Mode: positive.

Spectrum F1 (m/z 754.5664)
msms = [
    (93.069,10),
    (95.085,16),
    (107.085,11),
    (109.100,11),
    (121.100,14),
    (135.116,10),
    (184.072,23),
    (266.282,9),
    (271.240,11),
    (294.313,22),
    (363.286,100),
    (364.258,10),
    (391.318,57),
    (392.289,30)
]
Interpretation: The ion is C43H81NO7P+. Retention time: 3590 s.
Fragment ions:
93.069 C7H9+
95.085 C7H11+
107.085 C8H11+
109.100 C8H13+
121.100 C9H13+
135.116 C10H15+
184.072 C5H15NO4P+
266.282 C18H36N+
271.240 C20H31+
294.313 C20H40N+
363.286 C23H39O3+
364.258 C18H39NO4P+
391.318 C25H43O3+
392.289 C20H43NO4P+

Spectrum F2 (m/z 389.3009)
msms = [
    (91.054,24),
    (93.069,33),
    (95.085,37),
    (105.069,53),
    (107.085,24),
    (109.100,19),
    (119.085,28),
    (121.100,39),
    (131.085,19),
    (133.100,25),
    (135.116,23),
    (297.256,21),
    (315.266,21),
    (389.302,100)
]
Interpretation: The ion is C25H41O3+. Retention time: 3620 s.
Fragment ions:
91.054 C7H7+
93.069 C7H9+
95.085 C7H11+
105.069 C8H9+
107.085 C8H11+
109.100 C8H13+
119.085 C9H11+
121.100 C9H13+
131.085 C10H11+
133.100 C10H13+
135.116 C10H15+
297.256 C22H33+ (C3H8O3 lost)
315.266 C22H35O+ (C3H6O2 lost)
389.302 precursor

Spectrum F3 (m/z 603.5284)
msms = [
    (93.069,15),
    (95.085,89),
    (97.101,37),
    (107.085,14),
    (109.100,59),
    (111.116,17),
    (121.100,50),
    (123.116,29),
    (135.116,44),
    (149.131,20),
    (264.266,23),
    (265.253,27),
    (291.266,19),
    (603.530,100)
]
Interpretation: Ion formula probably C39H71O4+. This ion alone may not settle the call. Retention time: 3668 s.
Fragment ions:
93.069 C7H9+
95.085 C7H11+
97.101 C7H13+
107.085 C8H11+
109.100 C8H13+
111.116 C8H15+
121.100 C9H13+
123.116 C9H15+
135.116 C10H15+
149.131 C11H17+
291.266 C20H35O+
603.530 precursor

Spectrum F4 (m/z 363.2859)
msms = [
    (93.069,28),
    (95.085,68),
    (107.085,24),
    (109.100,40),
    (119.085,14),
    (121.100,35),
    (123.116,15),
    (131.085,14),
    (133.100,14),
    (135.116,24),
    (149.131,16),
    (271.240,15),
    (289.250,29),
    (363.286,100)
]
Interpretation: The ion is C23H39O3+. Class: Glycerolipids. Retention time: 3719 s.
Fragment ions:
93.069 C7H9+
95.085 C7H11+
107.085 C8H11+
109.100 C8H13+
119.085 C9H11+
121.100 C9H13+
123.116 C9H15+
131.085 C10H11+
133.100 C10H13+
135.116 C10H15+
149.131 C11H17+
271.240 C20H31+ (C3H8O3 lost)
289.250 C20H33O+ (C3H6O2 lost)
363.286 precursor

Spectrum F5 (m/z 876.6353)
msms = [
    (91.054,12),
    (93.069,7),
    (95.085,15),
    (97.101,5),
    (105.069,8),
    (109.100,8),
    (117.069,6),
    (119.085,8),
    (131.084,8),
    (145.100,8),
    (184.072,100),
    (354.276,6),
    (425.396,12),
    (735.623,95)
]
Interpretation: The ion is C51H91NO8P+. Retention time: 3826 s.
Fragment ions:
91.054 C7H7+
93.069 C7H9+
95.085 C7H11+
97.101 C7H13+
105.069 C8H9+
109.100 C8H13+
117.069 C9H9+
119.085 C9H11+
131.084 C10H11+
145.100 C11H13+
184.072 C5H15NO4P+
354.276 C24H36NO+
425.396 C27H53O3+
735.623 C49H83O4+

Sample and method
Source: Mus musculus
Run details: material: lung; method: LC-MS/MS lipidomics, HSS T3 column, Velos Orbitrap, positive mode; strain: C57BL/6J
Title: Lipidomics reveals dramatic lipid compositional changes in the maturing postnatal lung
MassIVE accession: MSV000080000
